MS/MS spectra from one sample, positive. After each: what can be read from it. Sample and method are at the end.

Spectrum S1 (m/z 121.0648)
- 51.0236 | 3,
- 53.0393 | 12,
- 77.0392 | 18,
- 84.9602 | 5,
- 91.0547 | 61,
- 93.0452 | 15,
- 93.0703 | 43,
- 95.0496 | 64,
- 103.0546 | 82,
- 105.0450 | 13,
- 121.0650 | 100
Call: The ion is C8H9O+. Estimated probability 1.00. Retention 317 s.
Peak assignments: 53.0393 = C4H5+ (C4H4O lost); 77.0392 = C6H5+ (C2H4O lost); 91.0547 = C7H7+ (CH2O lost); 93.0703 = C7H9+ (CO lost); 95.0496 = C6H7O+ (C2H2 lost); 103.0546 = C8H7+ (H2O lost); 121.0650 = C8H9O+ (precursor)

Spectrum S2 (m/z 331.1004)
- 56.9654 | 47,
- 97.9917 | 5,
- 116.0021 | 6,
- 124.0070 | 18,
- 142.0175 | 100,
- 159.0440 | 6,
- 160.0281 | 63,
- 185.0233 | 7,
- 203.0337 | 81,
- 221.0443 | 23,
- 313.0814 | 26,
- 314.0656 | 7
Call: The ion is C10H20KN4O6+. Another ion of the same compound would help confirm this. Estimated probability 0.94. Retention 184 s.
Peak assignments: 160.0281 = C6H7KN3+ (C4H13NO6 lost); 185.0233 = C7H6KN4+ (C3H14O6 lost); 203.0337 = C7H8KN4O+ (C3H12O5 lost); 221.0443 = C7H10KN4O2+ (C3H10O4 lost)

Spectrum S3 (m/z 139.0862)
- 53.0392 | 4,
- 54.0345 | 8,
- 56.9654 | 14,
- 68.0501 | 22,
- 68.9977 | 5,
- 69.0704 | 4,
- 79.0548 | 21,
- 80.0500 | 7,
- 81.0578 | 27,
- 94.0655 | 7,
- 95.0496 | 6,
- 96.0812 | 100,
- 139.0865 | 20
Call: The ion is C7H11N2O+. Estimated probability 1.00. Retention 321 s.
Peak assignments: 53.0392 = C4H5+ (C3H6N2O lost); 54.0345 = C3H4N+ (C4H7NO lost); 68.0501 = C4H6N+ (C3H5NO lost); 79.0548 = C6H7+ (CH4N2O lost); 80.0500 = C5H6N+ (C2H5NO lost); 94.0655 = C6H8N+ (CH3NO lost); 95.0496 = C6H7O+ (CH4N2 lost); 96.0812 = C6H10N+ (HNCO lost); 139.0865 = C7H11N2O+ (precursor)

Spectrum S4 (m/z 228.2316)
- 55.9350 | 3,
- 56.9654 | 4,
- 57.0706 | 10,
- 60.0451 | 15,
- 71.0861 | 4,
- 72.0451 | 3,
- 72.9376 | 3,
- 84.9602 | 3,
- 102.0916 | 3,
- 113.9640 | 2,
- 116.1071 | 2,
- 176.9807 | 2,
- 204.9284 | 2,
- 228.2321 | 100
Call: The ion is C14H30NO+. Estimated probability 0.90. Retention 263 s.
Peak assignments: 57.0706 = C4H9+ (C10H21NO lost); 60.0451 = C2H6NO+ (C12H24 lost); 71.0861 = C5H11+ (C9H19NO lost); 72.0451 = C3H6NO+ (C11H24 lost); 102.0916 = C5H12NO+ (C9H18 lost); 116.1071 = C6H14NO+ (C8H16 lost); 228.2321 = C14H30NO+ (precursor)
Chance of each structure for C14H29NO [M+H]+: 0.26 Tetradecanamide, CCCCCCCCCCCCCC(N)=O; 0.14 N-dodecylacetamide, CCCCCCCCCCCCNC(C)=O; 0.60 something else

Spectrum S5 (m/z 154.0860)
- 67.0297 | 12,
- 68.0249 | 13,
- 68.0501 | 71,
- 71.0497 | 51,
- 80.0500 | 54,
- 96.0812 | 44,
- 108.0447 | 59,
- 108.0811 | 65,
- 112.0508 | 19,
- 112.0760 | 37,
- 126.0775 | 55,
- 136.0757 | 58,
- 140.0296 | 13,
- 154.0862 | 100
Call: The ion is C8H12NO2+. Estimated probability 1.00. Retention 215 s.
Peak assignments: 68.0501 = C4H6N+ (C4H6O2 lost); 71.0497 = C4H7O+ (C4H5NO lost); 80.0500 = C5H6N+ (C3H6O2 lost); 96.0812 = C6H10N+ (C2H2O2 lost); 108.0447 = C6H6NO+ (C2H6O lost); 108.0811 = C7H10N+ (CH2O2 lost); 112.0760 = C6H10NO+ (C2H2O lost); 136.0757 = C8H10NO+ (H2O lost); 154.0862 = C8H12NO2+ (precursor)

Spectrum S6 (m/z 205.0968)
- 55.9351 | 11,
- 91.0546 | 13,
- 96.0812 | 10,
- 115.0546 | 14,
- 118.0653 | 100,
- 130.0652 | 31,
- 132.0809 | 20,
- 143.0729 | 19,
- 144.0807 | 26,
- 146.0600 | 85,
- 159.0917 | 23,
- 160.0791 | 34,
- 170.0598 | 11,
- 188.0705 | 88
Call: The ion is C11H13N2O2+. Estimated probability 1.00. Retention 406 s.
Peak assignments: 91.0546 = C7H7+ (C4H6N2O2 lost); 96.0812 = C6H10N+ (C5H3NO2 lost); 115.0546 = C9H7+ (C2H6N2O2 lost); 118.0653 = C8H8N+ (C3H5NO2 lost); 130.0652 = C9H8N+ (C2H5NO2 lost); 132.0809 = C9H10N+ (C2H3NO2 lost); 143.0729 = C10H9N+•; 144.0807 = C10H10N+ (CH3NO2 lost); 146.0600 = C9H8NO+ (C2H5NO lost); 159.0917 = C10H11N2+ (CH2O2 lost); 170.0598 = C11H8NO+ (H2O + NH3 lost); 188.0705 = C11H10NO2+ (NH3 lost)

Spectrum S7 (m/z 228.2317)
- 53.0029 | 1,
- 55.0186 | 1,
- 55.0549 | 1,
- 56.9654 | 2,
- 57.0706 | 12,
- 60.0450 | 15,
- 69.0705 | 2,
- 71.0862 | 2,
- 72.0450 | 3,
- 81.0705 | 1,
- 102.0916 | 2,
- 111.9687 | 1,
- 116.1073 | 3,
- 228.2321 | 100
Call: Likely formula C14H29NO ([M+H]+, ion C14H30NO+). Estimated probability 0.96. Retention 215 s.
Peak assignments: 55.0186 = C3H3O+ (C11H27N lost); 55.0549 = C4H7+ (C10H23NO lost); 57.0706 = C4H9+ (C10H21NO lost); 60.0450 = C2H6NO+ (C12H24 lost); 69.0705 = C5H9+ (C9H21NO lost); 71.0862 = C5H11+ (C9H19NO lost); 72.0450 = C3H6NO+ (C11H24 lost); 81.0705 = C6H9+ (C8H21NO lost); 102.0916 = C5H12NO+ (C9H18 lost); 116.1073 = C6H14NO+ (C8H16 lost); 228.2321 = C14H30NO+ (precursor)
Chance of each structure for C14H29NO [M+H]+: 0.30 Tetradecanamide, CCCCCCCCCCCCCC(N)=O; 0.12 N-dodecylacetamide, CCCCCCCCCCCCNC(C)=O; 0.58 something else

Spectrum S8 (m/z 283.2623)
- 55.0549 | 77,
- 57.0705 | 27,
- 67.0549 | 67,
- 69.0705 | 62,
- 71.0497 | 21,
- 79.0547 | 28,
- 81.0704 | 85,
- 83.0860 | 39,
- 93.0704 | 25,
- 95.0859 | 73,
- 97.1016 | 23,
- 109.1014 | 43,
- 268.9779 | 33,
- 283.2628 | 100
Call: Likely formula C18H34O2 ([M+H]+, ion C18H35O2+). Estimated probability 0.80. Retention 73 s.
Peak assignments: 55.0549 = C4H7+; 57.0705 = C4H9+; 67.0549 = C5H7+; 69.0705 = C5H9+; 71.0497 = C4H7O+; 79.0547 = C6H7+; 81.0704 = C6H9+; 83.0860 = C6H11+; 93.0704 = C7H9+ (C11H26O2 lost); 95.0859 = C7H11+ (C11H24O2 lost); 97.1016 = C7H13+ (C11H22O2 lost); 109.1014 = C8H13+ (C10H22O2 lost); 283.2628 = C18H35O2+ (precursor)

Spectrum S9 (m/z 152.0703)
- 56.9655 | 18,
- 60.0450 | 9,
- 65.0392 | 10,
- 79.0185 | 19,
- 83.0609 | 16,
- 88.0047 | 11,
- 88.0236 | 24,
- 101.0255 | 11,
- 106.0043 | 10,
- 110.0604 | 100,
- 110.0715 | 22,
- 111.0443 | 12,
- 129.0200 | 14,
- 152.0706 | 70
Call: Likely formula C8H9NO2 ([M+H]+, ion C8H10NO2+). Estimated probability 0.90. Retention 395 s.
Peak assignments: 60.0450 = C2H6NO+ (C6H4O lost); 65.0392 = C5H5+ (C3H5NO2 lost); 79.0185 = C5H3O+ (C3H7NO lost); 110.0604 = C6H8NO+ (C2H2O lost); 111.0443 = C6H7O2+ (C2H3N lost); 152.0706 = C8H10NO2+ (precursor)
Chance of each structure for C8H9NO2 [M+H]+: 0.26 Acetaminophen, CC(=O)Nc1ccc(O)cc1; 0.15 N-[(E)-2-(furan-3-yl)ethenyl]acetamide, CC(=O)NC=Cc1ccoc1; 0.09 3-Acetamidophenol, CC(=O)Nc1cccc(O)c1; 0.50 something else

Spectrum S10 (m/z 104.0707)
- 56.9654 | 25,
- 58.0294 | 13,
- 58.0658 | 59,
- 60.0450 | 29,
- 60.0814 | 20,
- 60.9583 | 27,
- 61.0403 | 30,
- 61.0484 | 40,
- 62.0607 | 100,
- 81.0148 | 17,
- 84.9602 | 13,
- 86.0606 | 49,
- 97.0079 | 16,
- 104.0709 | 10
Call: Likely formula C4H9NO2 ([M+H]+, ion C4H10NO2+). Estimated probability 0.91. Retention 80 s.
Peak assignments: 58.0294 = C2H4NO+ (C2H6O lost); 58.0658 = C3H8N+ (CH2O2 lost); 60.0450 = C2H6NO+ (C2H4O lost); 60.0814 = C3H10N+ (CO2 lost); 62.0607 = C2H8NO+ (C2H2O lost); 86.0606 = C4H8NO+ (H2O lost); 104.0709 = C4H10NO2+ (precursor)

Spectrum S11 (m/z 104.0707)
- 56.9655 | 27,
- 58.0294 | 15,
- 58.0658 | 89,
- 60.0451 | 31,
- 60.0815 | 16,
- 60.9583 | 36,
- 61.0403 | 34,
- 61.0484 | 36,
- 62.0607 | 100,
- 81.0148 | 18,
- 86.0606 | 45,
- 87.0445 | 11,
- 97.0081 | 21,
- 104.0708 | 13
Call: Likely formula C4H9NO2 ([M+H]+, ion C4H10NO2+). Estimated probability 0.92. Retention 4 s.
Peak assignments: 58.0294 = C2H4NO+ (C2H6O lost); 58.0658 = C3H8N+ (CH2O2 lost); 60.0451 = C2H6NO+ (C2H4O lost); 60.0815 = C3H10N+ (CO2 lost); 62.0607 = C2H8NO+ (C2H2O lost); 86.0606 = C4H8NO+ (H2O lost); 87.0445 = C4H7O2+ (NH3 lost); 104.0708 = C4H10NO2+ (precursor)

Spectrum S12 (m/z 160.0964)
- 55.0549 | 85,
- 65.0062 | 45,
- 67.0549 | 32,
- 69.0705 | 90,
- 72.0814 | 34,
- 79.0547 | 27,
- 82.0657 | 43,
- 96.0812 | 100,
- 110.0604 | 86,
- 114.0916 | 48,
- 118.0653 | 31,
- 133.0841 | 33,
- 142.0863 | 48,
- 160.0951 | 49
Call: Likely formula C7H13NO3 ([M+H]+, ion C7H14NO3+). Estimated probability 0.95. Retention 399 s.
Peak assignments: 55.0549 = C4H7+ (C3H7NO3 lost); 67.0549 = C5H7+ (C2H7NO3 lost); 69.0705 = C5H9+ (C2H5NO3 lost); 72.0814 = C4H10N+ (C3H4O3 lost); 79.0547 = C6H7+ (CH7NO3 lost); 82.0657 = C5H8N+ (C2H6O3 lost); 96.0812 = C6H10N+ (CH2O2 + H2O lost); 110.0604 = C6H8NO+ (CH6O2 lost); 114.0916 = C6H12NO+ (CH2O2 lost); 142.0863 = C7H12NO2+ (H2O lost)

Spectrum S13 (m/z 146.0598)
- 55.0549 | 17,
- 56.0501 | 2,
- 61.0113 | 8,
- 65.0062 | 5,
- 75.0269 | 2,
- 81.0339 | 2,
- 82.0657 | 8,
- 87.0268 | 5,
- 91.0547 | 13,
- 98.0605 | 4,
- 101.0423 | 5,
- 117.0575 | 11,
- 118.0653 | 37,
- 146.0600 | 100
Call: Ion formula probably C9H8NO+. Estimated probability 0.90. Retention 320 s.
Peak assignments: 81.0339 = C5H5O+ (C4H3N lost); 91.0547 = C7H7+ (C2HNO lost); 117.0575 = C8H7N+•; 118.0653 = C8H8N+ (CO lost); 146.0600 = C9H8NO+ (precursor)

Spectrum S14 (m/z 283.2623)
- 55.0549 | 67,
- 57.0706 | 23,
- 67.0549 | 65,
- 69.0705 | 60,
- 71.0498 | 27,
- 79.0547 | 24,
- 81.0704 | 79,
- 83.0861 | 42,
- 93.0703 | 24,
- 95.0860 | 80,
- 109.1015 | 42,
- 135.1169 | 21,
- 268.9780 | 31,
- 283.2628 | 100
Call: Likely formula C18H34O2 ([M+H]+, ion C18H35O2+). Estimated probability 0.80. Retention 26 s.
Peak assignments: 55.0549 = C4H7+; 57.0706 = C4H9+; 67.0549 = C5H7+; 69.0705 = C5H9+; 71.0498 = C4H7O+; 79.0547 = C6H7+; 81.0704 = C6H9+; 83.0861 = C6H11+; 93.0703 = C7H9+ (C11H26O2 lost); 95.0860 = C7H11+ (C11H24O2 lost); 109.1015 = C8H13+ (C10H22O2 lost); 135.1169 = C10H15+ (C8H20O2 lost); 283.2628 = C18H35O2+ (precursor)

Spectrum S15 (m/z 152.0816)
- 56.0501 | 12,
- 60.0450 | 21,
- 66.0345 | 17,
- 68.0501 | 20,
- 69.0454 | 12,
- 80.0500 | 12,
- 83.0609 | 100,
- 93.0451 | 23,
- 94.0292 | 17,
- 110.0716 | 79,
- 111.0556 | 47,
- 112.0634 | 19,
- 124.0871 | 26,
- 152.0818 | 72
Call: The ion is C7H10N3O+. Estimated probability 0.99. Retention 188 s.
Peak assignments: 56.0501 = C3H6N+ (C4H4N2O lost); 60.0450 = C2H6NO+ (C5H4N2 lost); 66.0345 = C4H4N+ (C3H6N2O lost); 68.0501 = C4H6N+ (C3H4N2O lost); 69.0454 = C3H5N2+ (C4H5NO lost); 80.0500 = C5H6N+ (C2H4N2O lost); 83.0609 = C4H7N2+ (C3H3NO lost); 93.0451 = C5H5N2+ (C2H5NO lost); 94.0292 = C5H4NO+ (C2H6N2 lost); 110.0716 = C5H8N3+ (C2H2O lost); 111.0556 = C5H7N2O+ (C2H3N lost); 124.0871 = C6H10N3+ (CO lost); 152.0818 = C7H10N3O+ (precursor)

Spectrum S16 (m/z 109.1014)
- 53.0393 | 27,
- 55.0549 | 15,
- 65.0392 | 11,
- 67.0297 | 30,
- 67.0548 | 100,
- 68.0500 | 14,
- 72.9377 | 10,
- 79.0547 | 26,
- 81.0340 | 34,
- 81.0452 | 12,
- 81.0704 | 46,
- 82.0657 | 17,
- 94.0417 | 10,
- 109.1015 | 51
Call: The ion is C8H13+. Estimated probability 0.93. Retention 45 s.
Peak assignments: 53.0393 = C4H5+ (C4H8 lost); 55.0549 = C4H7+ (C4H6 lost); 65.0392 = C5H5+ (C3H8 lost); 67.0548 = C5H7+ (C3H6 lost); 79.0547 = C6H7+ (C2H6 lost); 81.0704 = C6H9+ (C2H4 lost); 109.1015 = C8H13+ (precursor)

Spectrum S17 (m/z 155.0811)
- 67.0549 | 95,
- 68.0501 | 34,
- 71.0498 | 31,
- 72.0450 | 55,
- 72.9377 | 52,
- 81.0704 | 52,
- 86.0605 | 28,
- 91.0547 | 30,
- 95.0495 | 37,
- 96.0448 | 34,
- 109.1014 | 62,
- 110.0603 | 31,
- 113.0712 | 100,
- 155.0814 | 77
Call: The ion is C7H11N2O2+. Estimated probability 0.99. Retention 193 s.
Peak assignments: 67.0549 = C5H7+ (C2H4N2O2 lost); 68.0501 = C4H6N+ (C3H5NO2 lost); 71.0498 = C4H7O+ (C3H4N2O lost); 72.0450 = C3H6NO+ (C4H5NO lost); 81.0704 = C6H9+ (CH2N2O2 lost); 86.0605 = C4H8NO+ (C3H3NO lost); 95.0495 = C6H7O+ (CH4N2O lost); 96.0448 = C5H6NO+ (C2H5NO lost); 110.0603 = C6H8NO+ (CH3NO lost); 113.0712 = C5H9N2O+ (C2H2O lost); 155.0814 = C7H11N2O2+ (precursor)

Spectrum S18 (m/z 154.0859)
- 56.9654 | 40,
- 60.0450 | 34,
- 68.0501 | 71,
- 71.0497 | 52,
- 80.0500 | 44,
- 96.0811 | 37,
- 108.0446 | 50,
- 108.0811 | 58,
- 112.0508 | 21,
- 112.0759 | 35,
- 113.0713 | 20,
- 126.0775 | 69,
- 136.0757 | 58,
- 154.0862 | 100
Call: The ion is C8H12NO2+. Estimated probability 0.99. Retention 335 s.
Peak assignments: 60.0450 = C2H6NO+ (C6H6O lost); 68.0501 = C4H6N+ (C4H6O2 lost); 71.0497 = C4H7O+ (C4H5NO lost); 80.0500 = C5H6N+ (C3H6O2 lost); 96.0811 = C6H10N+ (C2H2O2 lost); 108.0446 = C6H6NO+ (C2H6O lost); 108.0811 = C7H10N+ (CH2O2 lost); 112.0759 = C6H10NO+ (C2H2O lost); 136.0757 = C8H10NO+ (H2O lost); 154.0862 = C8H12NO2+ (precursor)

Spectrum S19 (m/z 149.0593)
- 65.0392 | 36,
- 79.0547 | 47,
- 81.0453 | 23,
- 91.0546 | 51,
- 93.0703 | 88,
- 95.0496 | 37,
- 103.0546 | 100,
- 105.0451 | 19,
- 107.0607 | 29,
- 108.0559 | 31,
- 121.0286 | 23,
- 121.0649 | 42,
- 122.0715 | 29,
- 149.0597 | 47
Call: The ion is C9H9O2+. Estimated probability 1.00. Retention 356 s.
Peak assignments: 65.0392 = C5H5+ (C4H4O2 lost); 79.0547 = C6H7+ (C3H2O2 lost); 91.0546 = C7H7+ (C2H2O2 lost); 93.0703 = C7H9+ (C2O2 lost); 95.0496 = C6H7O+ (C3H2O lost); 103.0546 = C8H7+ (CH2O2 lost); 121.0286 = C7H5O2+ (C2H4 lost); 121.0649 = C8H9O+ (CO lost); 149.0597 = C9H9O2+ (precursor)

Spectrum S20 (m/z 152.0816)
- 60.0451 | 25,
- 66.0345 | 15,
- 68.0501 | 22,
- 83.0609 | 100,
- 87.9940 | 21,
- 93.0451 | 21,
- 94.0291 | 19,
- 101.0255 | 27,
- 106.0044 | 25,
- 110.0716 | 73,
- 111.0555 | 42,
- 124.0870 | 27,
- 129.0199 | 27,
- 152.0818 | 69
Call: The ion is C7H10N3O+. Estimated probability 0.99. Retention 287 s.
Peak assignments: 60.0451 = C2H6NO+ (C5H4N2 lost); 66.0345 = C4H4N+ (C3H6N2O lost); 68.0501 = C4H6N+ (C3H4N2O lost); 83.0609 = C4H7N2+ (C3H3NO lost); 93.0451 = C5H5N2+ (C2H5NO lost); 94.0291 = C5H4NO+ (C2H6N2 lost); 110.0716 = C5H8N3+ (C2H2O lost); 111.0555 = C5H7N2O+ (C2H3N lost); 124.0870 = C6H10N3+ (CO lost); 152.0818 = C7H10N3O+ (precursor)

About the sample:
Organism or sample type: Arabidopsis thaliana
Instrument: Q Exactive
Sample metadata: extract: methanol-water (1:1); time: 0 h after wounding; material: leaves; treatment: wounding; genotype: wild type (Col); method: C18 reverse phase, positive ESI, Q Exactive; setting: ambient light
Study: Athaliana WT mutant 0-6h positive mode
MassIVE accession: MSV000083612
